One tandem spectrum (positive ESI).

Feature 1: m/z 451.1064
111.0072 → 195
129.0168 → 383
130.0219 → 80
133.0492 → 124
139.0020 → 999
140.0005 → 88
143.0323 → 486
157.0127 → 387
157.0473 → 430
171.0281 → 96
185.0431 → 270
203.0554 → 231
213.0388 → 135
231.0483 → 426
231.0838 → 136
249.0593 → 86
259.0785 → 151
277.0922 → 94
Assigned ions: 231.0483 C9H11O7+, 185.0431 C8H9O5+, 157.0127 C6H5O5+, 143.0323 C6H7O4+, 129.0168 C5H5O4+, 111.0072 C5H3O3+. The ion is C17H23O14+. Likely class: Carboxylic acids and derivatives. tR 170 s.

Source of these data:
Source given for the study: food metagenome
MS platform: maXis
Sample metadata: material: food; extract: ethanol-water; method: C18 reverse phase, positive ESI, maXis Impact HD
Data set: GFOP - Food - Plate1-26;28
